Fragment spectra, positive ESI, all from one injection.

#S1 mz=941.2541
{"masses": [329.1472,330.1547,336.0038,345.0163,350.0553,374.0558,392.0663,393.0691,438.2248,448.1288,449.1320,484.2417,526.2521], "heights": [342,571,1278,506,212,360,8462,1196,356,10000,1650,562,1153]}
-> No confident match or formula. Observed at 5.0 min.

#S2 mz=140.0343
{"masses": [67.0543,68.9972,69.0336,69.0700,70.0288,79.0543,80.0495,81.0699,85.0284,93.0699,95.0491,95.0856,97.0648,98.0237,112.0394,116.9721,123.0804,140.0343], "heights": [612,555,2954,475,4351,555,506,1304,480,821,637,2015,1173,10000,806,555,527,3972], "ann": ["","C3HO2+ (C3H5NO lost)","C4H5O+ (C2HNO2 lost)","","C3H4NO+ (C3H2O2 lost)","","","","C4H5O2+ (C2HNO lost)","","","","","C4H4NO2+ (C2H2O lost)","C5H6NO2+ (CO lost)","","","C6H6NO3+ (precursor)"]}
-> The ion is C6H6NO3+. Confidence 0.95. Observed at 3.1 min.

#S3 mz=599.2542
{"masses": [307.0138,308.0169,334.0745,335.0086,363.0761,384.1381,391.0713,392.0772,393.0824,402.1490,409.0818,429.1963,432.0977,433.1023,459.2066,538.1761,581.2437,599.2546], "heights": [6899,851,501,3931,1733,1383,10000,3843,605,868,819,1065,2213,449,1483,453,1458,8252], "ann": ["","","","","","C18H16F2N7O+","","","","","","","C18H14F2N6O5+•","","","","C28H31F2N8O4+ (H2O lost)","C28H33F2N8O5+ (precursor)"]}
-> Ion C28H33F2N8O5+; neutral C28H32F2N8O5, RDBE 16; structure open. Observed at 5.6 min.

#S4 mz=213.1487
{"masses": [57.0702,67.0544,69.0700,71.0492,81.0699,93.0699,95.0855,107.0856,109.1012,129.0546,135.1168,149.1325,153.1274,159.1168,172.0968,177.1274,195.1380,213.1486], "heights": [1158,1379,1175,2969,1730,2206,2590,1573,1443,1155,10000,1411,5923,1093,4729,1666,2186,1671], "ann": ["C4H9+","C5H7+","C5H9+","C4H7O+","C6H9+","C7H9+","C7H11+","C8H11+","C8H13+","C6H9O3+ (C6H12 lost)","C10H15+ (C2H6O3 lost)","C11H17+ (CH2O2 + H2O lost)","C10H17O+ (C2H4O2 lost)","C12H15+ (3 H2O lost)","","C12H17O+ (2 H2O lost)","C12H19O2+ (H2O lost)","C12H21O3+ (precursor)"]}
-> The ion is C12H21O3+. Confidence 1.00. Observed at 3.7 min.

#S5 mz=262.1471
{"masses": [55.0182,55.0546,69.0700,81.0699,86.0600,97.1012,99.0441,107.0856,120.0478,125.0961,126.0995,202.1261,203.1098,215.1431,216.0180,243.1380,244.1367,262.1456], "heights": [1431,677,226,275,2377,829,282,275,2396,10000,475,347,366,252,443,387,1372,288], "ann": ["C3H3O+","C4H7+","","","C4H8NO+","C7H13+","","","C4H10NOS+","C8H13O+","","","","","","","C12H22NO2S+ (H2O lost)","C12H24NO3S+ (precursor)"]}
-> The ion is C12H24NO3S+. Class: Fatty Acyls. Confidence 1.00. Observed at 4.4 min.

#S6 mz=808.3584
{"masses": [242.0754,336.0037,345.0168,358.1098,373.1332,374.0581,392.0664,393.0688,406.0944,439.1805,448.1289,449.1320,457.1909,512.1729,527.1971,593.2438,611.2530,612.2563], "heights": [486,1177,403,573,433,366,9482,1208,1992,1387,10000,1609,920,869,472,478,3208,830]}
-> Not annotated. Observed at 5.7 min.

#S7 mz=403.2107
{"masses": [95.0492,95.0855,123.0441,145.1012,147.1168,173.1326,201.0911,201.1274,203.1432,269.1901,279.1741,297.1848,307.1693,325.1798,343.1899,357.2061,385.1998,403.2098], "heights": [1448,3391,10000,1965,1661,2418,2959,2100,1929,2361,2632,5532,1824,4705,2678,4534,2411,1833], "ann": ["C6H7O+","C7H11+","C7H7O2+","C11H13+","C11H15+","C13H17+","C13H13O2+","C14H17O+","C14H19O+","C19H25O+","C20H23O+","C20H25O2+","C21H23O2+ (C2H8O4 lost)","C21H25O3+ (C2H6O3 lost)","C21H27O4+ (C2H4O2 lost)","C22H29O4+ (CH2O2 lost)","C23H29O5+ (H2O lost)","C23H31O6+ (precursor)"]}
-> The ion is C23H31O6+. Confidence 1.00. Observed at 5.7 min.

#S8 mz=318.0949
{"masses": [148.0757,161.0961,179.1067,217.0859,233.0057,235.0961,254.0690,259.0604,263.0757,272.0894,276.0645,285.0703,287.0549,291.0550,299.1389,300.0854,309.0646,318.0949], "heights": [1360,450,338,1604,1102,406,480,403,1266,2717,571,335,674,953,939,1262,871,10000], "ann": ["C9H10NO+","C11H13O+","C11H15O2+","C13H13O3+","C9H6NaO6+ (C5H11N lost)","C13H15O4+ (CH2NNaO2 lost)","","C14H11O5+ (H6NNaO lost)","C11H14NNaO5+•","C13H15NNaO4+ (CH2O2 lost)","","","","","","C14H15NNaO5+ (H2O lost)","","C14H17NNaO6+ (precursor)"]}
-> C14H17NNaO6+; most likely C14H17NO6 as [M+Na]+. No structure assigned. Confidence 0.92. Observed at 3.5 min.

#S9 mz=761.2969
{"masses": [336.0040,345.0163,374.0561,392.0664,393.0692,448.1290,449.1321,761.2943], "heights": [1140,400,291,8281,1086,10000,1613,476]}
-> No confident match or formula. Observed at 5.6 min.

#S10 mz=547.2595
{"masses": [55.9347,60.0447,90.9478,151.9768,276.0804,278.0966,279.1031,288.0527,289.0884,319.1230,328.1119,330.1272,332.1432,333.1490,351.1611,373.1698,475.2012,529.2491], "heights": [1058,694,534,500,514,2439,497,658,520,583,518,1611,10000,2642,2200,1705,1015,1121], "ann": ["","C2H6NO+","","","","C21H12N+","","","","C23H15N2+","C25H14N+","C25H16N+","C25H18N+","","C25H21NO+•","C27H21N2+","C31H27N2O3+ (C4H8O lost)","C35H33N2O3+ (H2O lost)"]}
-> Best formula C35H34N2O4 as [M+H]+; not identified further. Observed at 6.3 min.

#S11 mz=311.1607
{"masses": [72.0808,86.0964,150.0913,205.0857,208.0604,222.0762,224.0553,226.0710,233.0806,238.0709,240.0865,243.0651,257.0811,275.0916,275.1384,293.1496,294.1530,311.1600], "heights": [2373,4451,1796,931,1305,1023,1294,1707,1361,1560,1293,609,606,863,1080,10000,762,8560], "ann": ["C4H10N+","C5H12N+","C9H12NO+","C12H13O3+","C10H10NO4+","C11H12NO4+ (C4H11NO lost)","C10H10NO5+ (C5H13N lost)","C10H12NO5+ (C5H11N lost)","C13H13O4+ (C2H10N2O lost)","C11H12NO5+ (C4H11N lost)","C11H14NO5+ (C4H9N lost)","","","","C15H19N2O3+ (2 H2O lost)","C15H21N2O4+ (H2O lost)","","C15H23N2O5+ (precursor)"]}
-> Ion C15H23N2O5+; neutral C15H22N2O5, RDBE 6; structure open. Observed at 3.5 min.

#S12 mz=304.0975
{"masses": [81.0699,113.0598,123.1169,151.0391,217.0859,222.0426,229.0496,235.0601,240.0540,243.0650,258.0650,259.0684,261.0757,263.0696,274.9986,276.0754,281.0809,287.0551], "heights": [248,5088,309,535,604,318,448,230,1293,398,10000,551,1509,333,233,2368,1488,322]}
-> No confident match or formula. Observed at 3.4 min.

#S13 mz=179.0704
{"masses": [81.0699,95.0492,105.0699,109.0648,119.0492,119.0856,120.0445,123.0804,133.0648,133.1012,137.0598,138.0632,151.0753,151.1114,152.0705,161.0597,161.0959,179.0702], "heights": [270,709,379,2247,646,433,1003,790,511,392,10000,513,3611,281,285,1064,278,3232], "ann": ["","C6H7O+ (C4H4O2 lost)","","C7H9O+ (C3H2O2 lost)","","","","C8H11O+ (C2O2 lost)","C9H9O+ (CH2O2 lost)","","C8H9O2+ (C2H2O lost)","","C9H11O2+ (CO lost)","","","","","C10H11O3+ (precursor)"]}
-> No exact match. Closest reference: 3-(2-hydroxyphenyl)propanoate, O=C(O)CCc1ccccc1O ([M+H-H2O]+ 149.0597), shifted by +30.0106 (+CH2O). Ion formula C10H11O3+. Treat the relationship as a lead only. Observed at 3.4 min.

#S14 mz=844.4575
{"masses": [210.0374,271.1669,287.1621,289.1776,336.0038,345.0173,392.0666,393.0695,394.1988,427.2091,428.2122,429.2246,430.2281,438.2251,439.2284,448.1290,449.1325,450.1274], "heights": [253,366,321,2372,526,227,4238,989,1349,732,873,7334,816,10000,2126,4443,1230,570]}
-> Unassigned. Observed at 5.1 min.

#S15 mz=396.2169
{"masses": [81.0700,105.0700,107.0856,119.0856,126.0550,138.0551,159.1169,170.0448,199.1482,213.1639,225.1638,227.1794,284.1282,298.1438,302.1387,352.1907,360.1956,396.2165], "heights": [725,806,765,732,1392,1572,1451,10000,859,647,640,988,1809,1752,806,912,739,2020], "ann": ["C6H9+","C8H9+","C8H11+","C9H11+","C6H8NO2+","C7H8NO2+","C12H15+","C7H8NO4+","C15H19+","C16H21+","C17H21+","C17H23+","C17H18NO3+","C18H20NO3+ (C6H10O lost)","C17H20NO4+ (C7H10 lost)","C22H26NO3+ (C2H4O lost)","C24H26NO2+ (2 H2O lost)","C24H30NO4+ (precursor)"]}
-> The ion is C24H30NO4+. Confidence 0.97. Observed at 5.7 min.

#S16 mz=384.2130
{"masses": [72.0809,86.0964,124.0758,141.1022,156.1019,183.1130,194.1178,225.1245,229.1184,239.1391,245.1514,267.1341,329.2108,338.2074,343.1628,347.2209,367.1887,384.2124], "heights": [1069,1167,1008,986,1525,3665,905,991,10000,9507,2178,4509,1296,1093,1190,1450,992,3511], "ann": ["C4H10N+","C5H12N+","C7H10NO+","C7H13N2O+","C8H14NO2+","C9H15N2O2+","C11H16NO2+","","C10H17N2O4+","C12H19N2O3+","","C13H19N2O4+","","C17H28N3O4+ (CH2O2 lost)","","","","C18H30N3O6+ (precursor)"]}
-> C18H30N3O6+; most likely C18H29N3O6 as [M+H]+. No structure assigned. Confidence 0.75. Observed at 3.7 min.

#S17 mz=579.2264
{"masses": [109.1012,188.1560,265.0031,288.0527,307.0136,308.0166,334.0365,334.0741,335.0084,336.0114,362.0684,363.0762,391.0710,392.0754,409.0815,432.0975,439.1804,579.2275], "heights": [518,308,307,290,7095,512,327,564,3770,332,413,1554,10000,1583,625,1023,290,2993], "ann": ["C8H13+","","","","","","","","","","","","","","C17H10FN8O4+","C21H13FN6O4+•","","C28H29F2N8O4+ (precursor)"]}
-> Level 4: C28H29F2N8O4+. Observed at 5.2 min.

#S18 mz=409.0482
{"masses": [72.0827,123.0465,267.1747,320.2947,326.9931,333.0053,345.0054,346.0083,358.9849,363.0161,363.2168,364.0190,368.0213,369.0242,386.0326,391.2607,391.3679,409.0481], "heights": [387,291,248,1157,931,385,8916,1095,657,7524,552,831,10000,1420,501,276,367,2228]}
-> No confident match or formula. Observed at 5.4 min.

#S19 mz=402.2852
{"masses": [81.0700,95.0492,95.0856,107.0855,109.1012,121.1012,123.0441,135.1170,147.1170,155.0705,189.1639,233.2263,250.2529,268.2635,296.2585,314.2689,324.2533,343.2261], "heights": [5156,4072,5327,3708,9282,3616,3647,2661,3010,2803,3650,3945,4863,6367,4712,10000,4023,5244], "ann": ["C6H9+","C6H7O+","C7H11+","C8H11+","C8H13+","C9H13+","C7H7O2+","C10H15+","C11H15+","C8H11O3+","C14H21+","C17H29+","C17H32N+","C17H34NO+","C18H34NO2+","C18H36NO3+ (C3H4O3 lost)","C19H34NO3+ (C2H6O3 lost)",""]}
-> C21H40NO6+; most likely C21H39NO6 as [M+H]+. No structure assigned. Confidence 0.90. Observed at 6.4 min.

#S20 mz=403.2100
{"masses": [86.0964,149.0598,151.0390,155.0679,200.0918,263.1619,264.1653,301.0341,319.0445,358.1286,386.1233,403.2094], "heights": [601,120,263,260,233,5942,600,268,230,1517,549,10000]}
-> Unassigned. Observed at 4.0 min.

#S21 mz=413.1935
{"masses": [81.0699,102.0551,105.0700,109.1012,119.0856,152.0343,157.1012,159.1168,170.0449,171.1170,177.0524,188.0555,214.1073,227.1794,241.1203,259.1306,373.1719,413.1933], "heights": [274,262,232,231,213,282,218,318,307,264,599,559,248,329,487,1672,223,10000], "ann": ["C6H9+","","C8H9+","C8H13+","C9H11+","","C12H13+","C12H15+","","C13H15+","C8H10NaO3+","","","C17H23+","C14H18NaO2+","C14H20NaO3+","","C22H30NaO6+ (precursor)"]}
-> C22H30NaO6+; most likely C22H30O6 as [M+Na]+. No structure assigned. Confidence 0.93. Observed at 4.4 min.

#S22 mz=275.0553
{"masses": [257.0444,258.0478,275.0552], "heights": [10000,1000,2302], "ann": ["C14H9O5+ (H2O lost)","","C14H11O6+ (precursor)"]}
-> Ion formula probably C14H11O6+. Confidence 0.67. Observed at 3.7 min.

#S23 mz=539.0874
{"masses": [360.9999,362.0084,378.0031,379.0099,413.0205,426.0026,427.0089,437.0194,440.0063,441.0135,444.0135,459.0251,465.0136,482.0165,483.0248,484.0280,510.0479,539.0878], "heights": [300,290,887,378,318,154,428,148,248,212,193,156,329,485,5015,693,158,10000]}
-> Level 4: C22H12F2N8O7 | [M+H]+. Observed at 4.8 min.

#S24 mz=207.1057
{"masses": [55.0182,55.0546,65.0058,67.0544,73.0285,81.0699,83.0855,97.1012,107.0856,125.0961,126.0995,143.1068,147.1169,149.0961,161.0959,189.0929,189.1274,207.1033], "heights": [855,1359,432,402,873,493,1266,3567,950,10000,505,3335,403,526,499,1302,585,1411], "ann": ["C3H3O+","C4H7+","CH5OS+","C5H7+","C3H5O2+","C6H9+","C6H11+","C7H13+","C8H11+","C8H13O+ (CH6O2S lost)","","C8H15O2+ (CH4OS lost)","","","","","","C9H19O3S+ (precursor)"]}
-> C9H19O3S+; most likely C9H18O3S as [M+H]+. No structure assigned. Confidence 0.95. Observed at 3.4 min.
Structure candidates for C9H18O3S [M+H]+, most likely first: C[S+]([O-])CCCCCCCC(=O)O (in silico) 0.12; none of these 0.88

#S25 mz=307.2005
{"masses": [86.0964,120.0808,121.0841,160.1332,161.1367,194.1176,233.1648,307.2011], "heights": [4685,10000,483,5884,267,761,1064,1088], "ann": ["C5H12N+","C8H10N+","","C8H18NO2+","","C11H16NO2+","C14H21N2O+ (C3H6O2 lost)","C17H27N2O3+ (precursor)"]}
-> C17H27N2O3+; most likely C17H26N2O3 as [M+H]+. No structure assigned. Class: Carboxylic acids and derivatives. Confidence 0.98. Observed at 4.0 min.
Structure candidates for C17H26N2O3 [M+H]+, most likely first: CCOC(=O)C(CC(C)C)NC(=O)C(N)Cc1ccccc1 (in silico) 0.20; none of these 0.80

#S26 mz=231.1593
{"masses": [67.0544,71.0492,81.0699,85.0648,93.0699,95.0855,107.0856,109.1012,129.0546,135.1168,149.1325,153.1274,159.1168,171.1379,177.1274,191.0703,195.1380,213.1482], "heights": [1281,3523,1656,956,1714,1874,1136,1344,1353,10000,1484,6880,1436,1705,2324,2812,3342,1702], "ann": ["C5H7+","C4H7O+","C6H9+","C5H9O+","C7H9+","C7H11+","C8H11+","C8H13+","C6H9O3+","C10H15+ (C2H8O4 lost)","C11H17+ (CH6O4 lost)","C10H17O+ (C2H6O3 lost)","C12H15+ (H8O4 lost)","C10H19O2+ (C2H4O2 lost)","C12H17O+ (3 H2O lost)","","C12H19O2+ (2 H2O lost)","C12H21O3+ (H2O lost)"]}
-> C12H23O4+; most likely C12H22O4 as [M+H]+. No structure assigned. Confidence 0.97. Observed at 3.7 min.

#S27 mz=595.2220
{"masses": [147.1170,307.0138,308.0166,334.0746,335.0086,362.0681,363.0761,364.0822,369.1154,372.1262,391.0713,392.0769,398.1198,409.0816,432.0976,455.1759,566.2211,595.2228], "heights": [378,5215,409,381,3135,305,1218,349,272,282,6621,1689,646,557,1147,346,487,10000], "ann": ["C11H15+","","","","","","C21H13F2N2S+","","","","","","","","C26H15F3O3+•","","","C33H34F3N2O3S+ (precursor)"]}
-> Formula only (level 4): C33H33F3N2O3S, [M+H]+. Observed at 5.7 min.

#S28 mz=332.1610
{"masses": [70.0652,123.1169,130.0653,139.0866,149.0598,167.0817,171.0918,172.0969,186.1128,198.1127,255.1129,258.1153,287.0711,287.1390,297.1233,315.0656,315.1331,332.1601], "heights": [10000,508,665,1337,509,573,667,1769,634,646,724,521,596,2015,585,659,1050,3240], "ann": ["C4H8N+","C9H15+","C9H8N+","C7H11N2O+","C9H9O2+","C8H11N2O2+","C11H11N2+","C8H14NO3+","C9H16NO3+","C10H16NO3+","C15H15N2O2+ (C2H7NO2 lost)","","","C16H19N2O3+ (CH3NO lost)","C17H17N2O3+ (H2O + NH3 lost)","","C17H19N2O4+ (NH3 lost)","C17H22N3O4+ (precursor)"]}
-> C17H22N3O4+; most likely C17H21N3O4 as [M+H]+. No structure assigned. Confidence 0.90. Observed at 3.7 min.
Structure candidates for C17H21N3O4 [M+H]+, most likely first: C=C(NC(=O)C1CCCN1)C(=O)NC(Cc1ccccc1)C(=O)O (in silico) 0.11; none of these 0.89

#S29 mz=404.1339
{"masses": [69.0700,86.0964,149.0597,151.0390,200.0918,245.0444,263.1619,264.1653,273.0395,301.0339,316.1177,319.0446,330.1332,358.1285,359.1317,386.1232,387.1276,404.1307], "heights": [441,4620,860,1827,1515,696,4838,996,379,1541,436,2014,521,10000,1316,3614,511,785], "ann": ["C5H9+","C5H12N+","C9H9O2+","C8H7O3+","C9H14NO4+","C13H9O5+","","","","C15H9O7+","C17H18NO5+ (C3H4O3 lost)","C15H11O8+ (C5H11N lost)","C18H20NO5+ (C2H2O3 lost)","C19H20NO6+ (CH2O2 lost)","","C20H20NO7+ (H2O lost)","","C20H22NO8+ (precursor)"]}
-> C20H22NO8+; most likely C20H21NO8 as [M+H]+. No structure assigned. Confidence 0.93. Observed at 4.0 min.

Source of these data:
Sample origin: Alternaria
Instrument: Q Exactive
Study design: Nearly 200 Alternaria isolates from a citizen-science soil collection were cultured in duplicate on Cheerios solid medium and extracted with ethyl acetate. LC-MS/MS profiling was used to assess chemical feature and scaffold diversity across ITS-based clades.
Extract: ethyl acetate
Time: 3 weeks
Method: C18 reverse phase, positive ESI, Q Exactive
Material: fungal culture extract
Dataset: Chemical and Genetic Fungal Diversity
Keywords: LCMS, ALTERNARIA
Repository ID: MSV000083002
